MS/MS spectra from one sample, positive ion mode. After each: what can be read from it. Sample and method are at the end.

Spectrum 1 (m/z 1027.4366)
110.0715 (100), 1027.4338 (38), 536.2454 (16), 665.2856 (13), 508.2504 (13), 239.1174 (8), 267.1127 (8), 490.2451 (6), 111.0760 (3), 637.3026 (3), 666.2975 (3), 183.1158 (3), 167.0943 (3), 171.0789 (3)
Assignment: Unassigned. RT = 1.1 min

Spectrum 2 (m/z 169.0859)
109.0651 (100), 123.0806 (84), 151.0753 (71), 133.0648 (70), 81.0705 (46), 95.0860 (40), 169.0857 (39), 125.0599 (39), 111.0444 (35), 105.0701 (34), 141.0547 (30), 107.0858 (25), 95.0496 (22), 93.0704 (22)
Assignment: The ion is C9H13O3+. RT = 1.2 min.
Annotated peaks: m/z 169.0857 C9H13O3+ precursor; m/z 151.0753 C9H11O2+; m/z 141.0547 C7H9O3+; m/z 133.0648 C9H9O+; m/z 125.0599 C7H9O2+; m/z 123.0806 C8H11O+; m/z 111.0444 C6H7O2+; m/z 109.0651 C7H9O+; m/z 107.0858 C8H11+; m/z 105.0701 C8H9+; m/z 95.0860 C7H11+; m/z 95.0496 C6H7O+; m/z 93.0704 C7H9+; m/z 81.0705 C6H9+

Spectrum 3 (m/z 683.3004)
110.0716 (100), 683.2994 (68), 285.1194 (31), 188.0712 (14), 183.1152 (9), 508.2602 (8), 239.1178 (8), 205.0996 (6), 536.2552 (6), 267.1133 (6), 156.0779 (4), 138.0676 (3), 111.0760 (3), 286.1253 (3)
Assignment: Not annotated. RT = 1.0 min

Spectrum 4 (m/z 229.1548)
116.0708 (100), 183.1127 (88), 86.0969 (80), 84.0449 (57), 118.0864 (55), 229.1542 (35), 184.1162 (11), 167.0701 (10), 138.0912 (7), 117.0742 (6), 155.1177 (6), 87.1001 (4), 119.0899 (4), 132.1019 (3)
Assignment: Ion C11H21N2O3+, likely [M+H]+ of C11H20N2O3; structure open. Likely class: Carboxylic acids and derivatives. RT = 0.9 min.
Annotated peaks: m/z 229.1542 C11H21N2O3+ precursor; m/z 183.1127 C9H15N2O2+; m/z 155.1177 C8H15N2O+; m/z 138.0912 C8H12NO+; m/z 118.0864 C5H12NO2+; m/z 116.0708 C5H10NO2+; m/z 86.0969 C5H12N+; m/z 84.0449 C4H6NO+

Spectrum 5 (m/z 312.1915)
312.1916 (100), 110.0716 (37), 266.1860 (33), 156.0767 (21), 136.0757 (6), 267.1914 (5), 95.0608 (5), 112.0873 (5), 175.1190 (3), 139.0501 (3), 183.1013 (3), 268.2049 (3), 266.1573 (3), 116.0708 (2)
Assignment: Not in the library, but it fragments like a known compound (CCCCCC(CC)NC(Cc1cnc[nH]1)C(=O)O) offset by +43.9898 = +CO2. Likely C15H25N3O4, observed as [M+H]+. The scaffold is a hypothesis. RT = 1.0 min.
Annotated peaks: m/z 312.1916 C15H26N3O4+ precursor; m/z 266.1860 C14H24N3O2+; m/z 156.0767 C6H10N3O2+; m/z 139.0501 C6H7N2O2+; m/z 112.0873 C5H10N3+; m/z 110.0716 C5H8N3+; m/z 95.0608 C5H7N2+

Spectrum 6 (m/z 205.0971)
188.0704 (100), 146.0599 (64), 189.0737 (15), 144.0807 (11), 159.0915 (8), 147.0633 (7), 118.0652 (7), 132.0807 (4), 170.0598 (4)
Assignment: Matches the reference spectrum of Tryptophan. Formula C11H12N2O2, ion [M+H]+, structure NC(Cc1c[nH]c2ccccc12)C(=O)O. Alternative with the same formula: O=C(O)CNCc1c[nH]c2ccccc12. (Organoheterocyclic compounds / Indoles and derivatives). RT = 1.1 min.
Annotated peaks: m/z 188.0704 C11H10NO2+; m/z 170.0598 C11H8NO+; m/z 159.0915 C10H11N2+; m/z 146.0599 C9H8NO+; m/z 144.0807 C10H10N+; m/z 132.0807 C9H10N+; m/z 118.0652 C8H8N+

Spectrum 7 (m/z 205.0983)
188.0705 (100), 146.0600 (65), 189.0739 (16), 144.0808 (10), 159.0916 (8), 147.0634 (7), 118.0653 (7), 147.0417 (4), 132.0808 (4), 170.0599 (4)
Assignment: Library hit: Tryptophan; C11H12N2O2; [M+H]+; NC(Cc1c[nH]c2ccccc12)C(=O)O. Could also be O=C(O)CNCc1c[nH]c2ccccc12. RT = 1.2 min.
Annotated peaks: m/z 188.0705 C11H10NO2+; m/z 170.0599 C11H8NO+; m/z 159.0916 C10H11N2+; m/z 146.0600 C9H8NO+; m/z 144.0808 C10H10N+; m/z 132.0808 C9H10N+; m/z 118.0653 C8H8N+

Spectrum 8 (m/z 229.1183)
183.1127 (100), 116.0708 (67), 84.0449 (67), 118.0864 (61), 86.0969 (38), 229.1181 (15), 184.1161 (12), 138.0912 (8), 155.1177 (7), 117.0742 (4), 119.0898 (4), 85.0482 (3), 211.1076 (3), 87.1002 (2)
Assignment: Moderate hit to Pyroglutamylvaline, CC(C)C(NC(=O)C1CCC(=O)N1)C(=O)O; C10H16N2O4 as [M+H]+. The formula is firmer than the structure. Belongs to Carboxylic acids and derivatives. RT = 1.0 min.
Annotated peaks: m/z 229.1181 C10H17N2O4+ precursor; m/z 211.1076 C10H15N2O3+; m/z 183.1127 C9H15N2O2+; m/z 155.1177 C8H15N2O+; m/z 138.0912 C8H12NO+; m/z 118.0864 C5H12NO2+; m/z 116.0708 C5H10NO2+; m/z 86.0969 C5H12N+; m/z 84.0449 C4H6NO+

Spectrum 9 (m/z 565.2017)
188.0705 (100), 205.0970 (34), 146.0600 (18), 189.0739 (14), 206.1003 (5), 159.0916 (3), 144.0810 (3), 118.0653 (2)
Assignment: Unknown. RT = 1.1 min

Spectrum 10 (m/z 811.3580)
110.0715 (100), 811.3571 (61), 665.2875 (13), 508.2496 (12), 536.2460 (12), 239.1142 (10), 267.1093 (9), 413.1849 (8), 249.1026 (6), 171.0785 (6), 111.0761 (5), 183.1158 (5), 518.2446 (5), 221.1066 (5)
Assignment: No confident match or formula. RT = 0.8 min

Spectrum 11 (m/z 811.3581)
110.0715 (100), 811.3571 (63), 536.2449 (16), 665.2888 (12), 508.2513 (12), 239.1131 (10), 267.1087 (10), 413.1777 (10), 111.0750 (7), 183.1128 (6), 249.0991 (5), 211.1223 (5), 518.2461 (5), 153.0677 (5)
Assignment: Unknown. RT = 0.8 min

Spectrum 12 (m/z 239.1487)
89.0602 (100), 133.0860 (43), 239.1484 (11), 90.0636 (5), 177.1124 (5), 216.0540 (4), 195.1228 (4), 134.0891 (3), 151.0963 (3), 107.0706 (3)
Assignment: The ion is C10H23O6+. Likely class: Organooxygen compounds. Possibly formed in the source. RT = 1.1 min.
Annotated peaks: m/z 239.1484 C10H23O6+ precursor; m/z 177.1124 C8H17O4+; m/z 133.0860 C6H13O3+; m/z 89.0602 C4H9O2+

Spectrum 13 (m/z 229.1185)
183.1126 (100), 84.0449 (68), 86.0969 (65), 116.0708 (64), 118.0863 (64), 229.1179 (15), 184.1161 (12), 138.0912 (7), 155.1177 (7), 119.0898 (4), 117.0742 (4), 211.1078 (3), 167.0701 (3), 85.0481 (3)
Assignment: Level 3: C10H16N2O4 | [M+H]+ | Pyroglutamylvaline or isomer | CC(C)C(NC(=O)C1CCC(=O)N1)C(=O)O. Belongs to Organic acids and derivatives > Carboxylic acids and derivatives. RT = 0.7 min.
Annotated peaks: m/z 229.1179 C10H17N2O4+ precursor; m/z 211.1078 C10H15N2O3+; m/z 183.1126 C9H15N2O2+; m/z 155.1177 C8H15N2O+; m/z 138.0912 C8H12NO+; m/z 118.0863 C5H12NO2+; m/z 116.0708 C5H10NO2+; m/z 86.0969 C5H12N+; m/z 84.0449 C4H6NO+

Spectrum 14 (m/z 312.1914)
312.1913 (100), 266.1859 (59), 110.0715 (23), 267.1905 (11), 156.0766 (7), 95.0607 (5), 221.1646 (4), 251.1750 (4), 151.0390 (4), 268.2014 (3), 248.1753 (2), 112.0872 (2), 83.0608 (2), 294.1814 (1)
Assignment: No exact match. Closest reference: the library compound, O=C(O)C(Cc1cnc[nH]1)NC1CCCC1 ([M+H]+ 224.1394), shifted by +88.0524 (+C4H8O2). Ion C15H26N3O4+, neutral C15H25N3O4. The link is tentative. RT = 1.2 min.
Annotated peaks: m/z 312.1913 C15H26N3O4+ precursor; m/z 294.1814 C15H24N3O3+; m/z 268.2014 C14H26N3O2+; m/z 266.1859 C14H24N3O2+; m/z 156.0766 C6H10N3O2+; m/z 112.0872 C5H10N3+; m/z 110.0715 C5H8N3+; m/z 95.0607 C5H7N2+; m/z 83.0608 C4H7N2+

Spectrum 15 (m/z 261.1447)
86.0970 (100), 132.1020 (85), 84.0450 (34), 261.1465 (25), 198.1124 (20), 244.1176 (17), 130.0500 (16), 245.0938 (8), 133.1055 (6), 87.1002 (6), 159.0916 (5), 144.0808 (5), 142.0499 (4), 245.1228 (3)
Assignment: [M+H]+ of gamma-Glutamylleucine (C11H20N2O5); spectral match. CC(C)CC(NC(=O)CCC(N)C(=O)O)C(=O)O Regioisomers cannot be ruled out by MS2. Belongs to Organic acids and derivatives > Carboxylic acids and derivatives. RT = 1.3 min.
Annotated peaks: m/z 261.1465 C11H21N2O5+ precursor; m/z 244.1176 C11H18NO5+; m/z 198.1124 C10H16NO3+; m/z 142.0499 C6H8NO3+; m/z 132.1020 C6H14NO2+; m/z 130.0500 C5H8NO3+; m/z 86.0970 C5H12N+; m/z 84.0450 C4H6NO+

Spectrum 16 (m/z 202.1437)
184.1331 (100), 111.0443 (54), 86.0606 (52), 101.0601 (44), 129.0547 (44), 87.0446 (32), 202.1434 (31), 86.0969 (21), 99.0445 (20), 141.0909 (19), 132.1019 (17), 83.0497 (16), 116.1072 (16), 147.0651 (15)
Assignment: Ion C10H20NO3+, likely [M+H]+ of C10H19NO3; structure open. RT = 0.9 min.
Annotated peaks: m/z 202.1434 C10H20NO3+ precursor; m/z 184.1331 C10H18NO2+; m/z 141.0909 C8H13O2+; m/z 132.1019 C6H14NO2+; m/z 129.0547 C6H9O3+; m/z 116.1072 C6H14NO+; m/z 111.0443 C6H7O2+; m/z 101.0601 C5H9O2+; m/z 99.0445 C5H7O2+; m/z 87.0446 C4H7O2+; m/z 86.0969 C5H12N+; m/z 86.0606 C4H8NO+; m/z 83.0497 C5H7O+

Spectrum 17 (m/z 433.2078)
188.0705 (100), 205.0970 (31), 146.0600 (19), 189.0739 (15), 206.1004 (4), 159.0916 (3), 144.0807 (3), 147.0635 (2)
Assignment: Ion C21H29N4O6+, likely [M+H]+ of C21H28N4O6; structure open. RT = 1.1 min.
Annotated peaks: m/z 205.0970 C11H13N2O2+; m/z 188.0705 C11H10NO2+; m/z 146.0600 C9H8NO+

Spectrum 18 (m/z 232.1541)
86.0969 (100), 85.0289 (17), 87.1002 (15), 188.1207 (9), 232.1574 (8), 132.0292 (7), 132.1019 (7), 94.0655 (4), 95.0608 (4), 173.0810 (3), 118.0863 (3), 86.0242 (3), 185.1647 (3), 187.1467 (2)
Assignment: The ion is C11H22NO4+. RT = 0.8 min.
Annotated peaks: m/z 132.1019 C6H14NO2+; m/z 132.0292 C4H6NO4+; m/z 94.0655 C6H8N+; m/z 86.0969 C5H12N+; m/z 85.0289 C4H5O2+

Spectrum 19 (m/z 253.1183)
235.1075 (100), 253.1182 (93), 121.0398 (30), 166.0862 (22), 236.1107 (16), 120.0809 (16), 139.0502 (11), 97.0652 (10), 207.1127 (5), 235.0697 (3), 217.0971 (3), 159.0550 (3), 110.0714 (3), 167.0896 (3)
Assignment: Ion C12H17N2O4+, likely [M+H]+ of C12H16N2O4; structure open. RT = 0.8 min.
Annotated peaks: m/z 253.1182 C12H17N2O4+ precursor; m/z 235.1075 C12H15N2O3+; m/z 207.1127 C11H15N2O2+; m/z 166.0862 C9H12NO2+; m/z 139.0502 C6H7N2O2+; m/z 121.0398 C6H5N2O+; m/z 120.0809 C8H10N+; m/z 97.0652 C6H9O+

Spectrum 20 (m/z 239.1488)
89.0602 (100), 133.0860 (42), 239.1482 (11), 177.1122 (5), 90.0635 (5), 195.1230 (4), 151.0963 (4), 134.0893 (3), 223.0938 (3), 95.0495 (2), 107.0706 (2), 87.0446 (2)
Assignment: The ion is C10H23O6+. Possibly formed in the source. RT = 1.0 min.
Annotated peaks: m/z 239.1482 C10H23O6+ precursor; m/z 195.1230 C8H19O5+; m/z 177.1122 C8H17O4+; m/z 133.0860 C6H13O3+; m/z 89.0602 C4H9O2+

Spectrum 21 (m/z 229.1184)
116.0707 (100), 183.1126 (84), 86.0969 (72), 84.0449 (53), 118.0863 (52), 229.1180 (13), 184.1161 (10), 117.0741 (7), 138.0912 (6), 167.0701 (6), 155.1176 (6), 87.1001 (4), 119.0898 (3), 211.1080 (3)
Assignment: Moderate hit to Pyroglutamylvaline, CC(C)C(NC(=O)C1CCC(=O)N1)C(=O)O; C10H16N2O4 as [M+H]+. The formula is firmer than the structure. Compound class: Carboxylic acids and derivatives. RT = 0.8 min.
Annotated peaks: m/z 229.1180 C10H17N2O4+ precursor; m/z 211.1080 C10H15N2O3+; m/z 183.1126 C9H15N2O2+; m/z 155.1176 C8H15N2O+; m/z 138.0912 C8H12NO+; m/z 118.0863 C5H12NO2+; m/z 116.0707 C5H10NO2+; m/z 86.0969 C5H12N+; m/z 84.0449 C4H6NO+

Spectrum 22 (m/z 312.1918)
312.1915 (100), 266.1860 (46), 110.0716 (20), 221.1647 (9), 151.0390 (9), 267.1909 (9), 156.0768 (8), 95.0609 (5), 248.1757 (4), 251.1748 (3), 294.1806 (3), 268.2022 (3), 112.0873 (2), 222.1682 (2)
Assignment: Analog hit: a known compound | CCCCCC(C)NC(Cc1cnc[nH]1)C(=O)O | [M+H]+ | delta +58.0055 | +C2H2O2. Likely C15H25N3O4, observed as [M+H]+. Treat the relationship as a lead only. RT = 1.3 min.
Annotated peaks: m/z 312.1915 C15H26N3O4+ precursor; m/z 294.1806 C15H24N3O3+; m/z 268.2022 C14H26N3O2+; m/z 266.1860 C14H24N3O2+; m/z 156.0768 C6H10N3O2+; m/z 112.0873 C5H10N3+; m/z 110.0716 C5H8N3+; m/z 95.0609 C5H7N2+

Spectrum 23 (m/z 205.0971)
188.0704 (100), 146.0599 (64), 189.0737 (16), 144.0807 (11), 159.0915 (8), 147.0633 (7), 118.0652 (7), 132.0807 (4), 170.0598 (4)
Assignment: C11H12N2O2, seen as [M+H]+. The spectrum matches Tryptophan, NC(Cc1c[nH]c2ccccc12)C(=O)O (MSI level 2). Could also be O=C(O)CNCc1c[nH]c2ccccc12. Class: Organoheterocyclic compounds / Indoles and derivatives. Co-elutes with scan 17, which gives this ion as a fragment: possibly formed in the source. RT = 1.1 min.
Annotated peaks: m/z 188.0704 C11H10NO2+; m/z 170.0598 C11H8NO+; m/z 159.0915 C10H11N2+; m/z 146.0599 C9H8NO+; m/z 144.0807 C10H10N+; m/z 132.0807 C9H10N+; m/z 118.0652 C8H8N+

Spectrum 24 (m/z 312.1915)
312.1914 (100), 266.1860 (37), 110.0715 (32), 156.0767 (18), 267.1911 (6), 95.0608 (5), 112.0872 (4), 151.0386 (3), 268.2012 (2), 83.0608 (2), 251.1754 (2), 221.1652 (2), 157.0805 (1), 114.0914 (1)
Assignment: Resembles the [M+H]+ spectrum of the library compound (CCCCCC(C)NC(Cc1cnc[nH]1)C(=O)O, m/z 254.1863); the precursor differs by +C2H2O2. Ion C15H26N3O4+, neutral C15H25N3O4. The link is tentative. RT = 1.1 min.
Annotated peaks: m/z 312.1914 C15H26N3O4+ precursor; m/z 268.2012 C14H26N3O2+; m/z 266.1860 C14H24N3O2+; m/z 156.0767 C6H10N3O2+; m/z 112.0872 C5H10N3+; m/z 110.0715 C5H8N3+; m/z 95.0608 C5H7N2+; m/z 83.0608 C4H7N2+

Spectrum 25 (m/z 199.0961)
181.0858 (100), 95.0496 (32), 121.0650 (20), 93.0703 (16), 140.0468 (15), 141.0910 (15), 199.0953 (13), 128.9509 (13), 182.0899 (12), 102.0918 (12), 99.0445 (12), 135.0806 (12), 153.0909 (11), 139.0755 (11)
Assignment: Ion C10H15O4+, likely [M+H]+ of C10H14O4; structure open. RT = 1.3 min.
Annotated peaks: m/z 199.0953 C10H15O4+ precursor; m/z 181.0858 C10H13O3+; m/z 153.0909 C9H13O2+; m/z 141.0910 C8H13O2+; m/z 140.0468 C7H8O3+•; m/z 139.0755 C8H11O2+; m/z 135.0806 C9H11O+; m/z 121.0650 C8H9O+; m/z 99.0445 C5H7O2+; m/z 95.0496 C6H7O+; m/z 93.0703 C7H9+

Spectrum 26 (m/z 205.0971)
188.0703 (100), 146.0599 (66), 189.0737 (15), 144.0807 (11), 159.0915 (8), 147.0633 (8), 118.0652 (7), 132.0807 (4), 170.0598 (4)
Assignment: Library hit: Tryptophan; C11H12N2O2; [M+H]+; NC(Cc1c[nH]c2ccccc12)C(=O)O. Ambiguous: O=C(O)CNCc1c[nH]c2ccccc12 fits too. RT = 1.0 min.
Annotated peaks: m/z 188.0703 C11H10NO2+; m/z 170.0598 C11H8NO+; m/z 159.0915 C10H11N2+; m/z 146.0599 C9H8NO+; m/z 144.0807 C10H10N+; m/z 132.0807 C9H10N+; m/z 118.0652 C8H8N+

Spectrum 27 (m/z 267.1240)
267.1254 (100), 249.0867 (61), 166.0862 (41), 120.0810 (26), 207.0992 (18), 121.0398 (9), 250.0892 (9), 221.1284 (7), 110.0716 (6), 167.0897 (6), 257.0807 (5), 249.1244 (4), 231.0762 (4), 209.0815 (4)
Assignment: Not annotated. RT = 1.1 min

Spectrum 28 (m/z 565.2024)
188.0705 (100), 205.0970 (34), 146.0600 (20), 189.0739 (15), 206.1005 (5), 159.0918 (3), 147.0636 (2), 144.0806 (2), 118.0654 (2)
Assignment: No annotation. RT = 1.0 min

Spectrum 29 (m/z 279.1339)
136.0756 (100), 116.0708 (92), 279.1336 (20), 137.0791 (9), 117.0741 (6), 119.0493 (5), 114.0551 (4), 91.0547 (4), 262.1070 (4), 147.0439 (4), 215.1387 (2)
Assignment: [M+H]+ of tyrosyl-proline (C14H18N2O4); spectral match. NC(Cc1ccc(O)cc1)C(=O)N1CCCC1C(=O)O A positional isomer or stereoisomer could give the same spectrum. RT = 0.7 min.
Annotated peaks: m/z 279.1336 C14H19N2O4+ precursor; m/z 262.1070 C14H16NO4+; m/z 147.0439 C9H7O2+; m/z 136.0756 C8H10NO+ tyrosine immonium; m/z 119.0493 C8H7O+; m/z 116.0708 C5H10NO2+ (*N1CCCC1C(=O)O); m/z 114.0551 C5H8NO2+ (*N1CCCC1C(=O)O); m/z 91.0547 C7H7+ benzyl/tropylium

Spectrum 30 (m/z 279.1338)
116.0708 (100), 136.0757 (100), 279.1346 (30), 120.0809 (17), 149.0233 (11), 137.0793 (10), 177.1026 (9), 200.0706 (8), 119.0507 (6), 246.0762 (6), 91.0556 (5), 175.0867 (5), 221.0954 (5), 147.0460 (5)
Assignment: Tentative: tyrosyl-proline (C14H18N2O4, [M+H]+), NC(Cc1ccc(O)cc1)C(=O)N1CCCC1C(=O)O, or a close isomer. RT = 0.8 min.
Annotated peaks: m/z 279.1346 C14H19N2O4+ precursor; m/z 149.0233 C8H5O3+; m/z 136.0757 C8H10NO+; m/z 120.0809 C8H10N+; m/z 116.0708 C5H10NO2+

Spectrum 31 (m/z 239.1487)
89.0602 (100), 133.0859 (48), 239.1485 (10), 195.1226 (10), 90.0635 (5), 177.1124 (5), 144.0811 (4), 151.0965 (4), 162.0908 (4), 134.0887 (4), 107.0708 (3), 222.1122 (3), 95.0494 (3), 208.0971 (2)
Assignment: The ion is C10H23O6+. Likely class: Organooxygen compounds. Possibly formed in the source. RT = 0.9 min.
Annotated peaks: m/z 239.1485 C10H23O6+ precursor; m/z 195.1226 C8H19O5+; m/z 177.1124 C8H17O4+; m/z 133.0859 C6H13O3+; m/z 89.0602 C4H9O2+

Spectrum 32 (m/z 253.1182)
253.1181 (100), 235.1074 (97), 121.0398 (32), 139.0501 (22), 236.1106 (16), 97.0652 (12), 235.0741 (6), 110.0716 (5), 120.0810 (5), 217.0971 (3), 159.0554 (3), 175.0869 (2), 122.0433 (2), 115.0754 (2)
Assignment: Ion C12H17N2O4+, likely [M+H]+ of C12H16N2O4; structure open. RT = 0.7 min.
Annotated peaks: m/z 253.1181 C12H17N2O4+ precursor; m/z 235.1074 C12H15N2O3+; m/z 139.0501 C6H7N2O2+; m/z 121.0398 C6H5N2O+; m/z 120.0810 C8H10N+; m/z 97.0652 C6H9O+

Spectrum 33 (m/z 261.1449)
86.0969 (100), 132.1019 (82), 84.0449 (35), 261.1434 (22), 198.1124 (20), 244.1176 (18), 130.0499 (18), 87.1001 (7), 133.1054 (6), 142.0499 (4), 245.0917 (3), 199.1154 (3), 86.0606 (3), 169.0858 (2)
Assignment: C11H20N2O5, seen as [M+H]+. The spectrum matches gamma-Glutamylleucine, CC(C)CC(NC(=O)CCC(N)C(=O)O)C(=O)O (MSI level 2). A positional isomer or stereoisomer could give the same spectrum. RT = 1.2 min.
Annotated peaks: m/z 261.1434 C11H21N2O5+ precursor; m/z 244.1176 C11H18NO5+; m/z 198.1124 C10H16NO3+; m/z 169.0858 C9H13O3+; m/z 142.0499 C6H8NO3+; m/z 132.1019 C6H14NO2+; m/z 130.0499 C5H8NO3+; m/z 86.0969 C5H12N+; m/z 86.0606 C4H8NO+; m/z 84.0449 C4H6NO+

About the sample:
Source: Homo sapiens
Mass spectrometer: Q Exactive
Preparation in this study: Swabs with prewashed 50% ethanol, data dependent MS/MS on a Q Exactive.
Extract: 50% ethanol swab
Material: skin or object surface swab
Data set: MS Group 4 Person 4.1 through 4.4
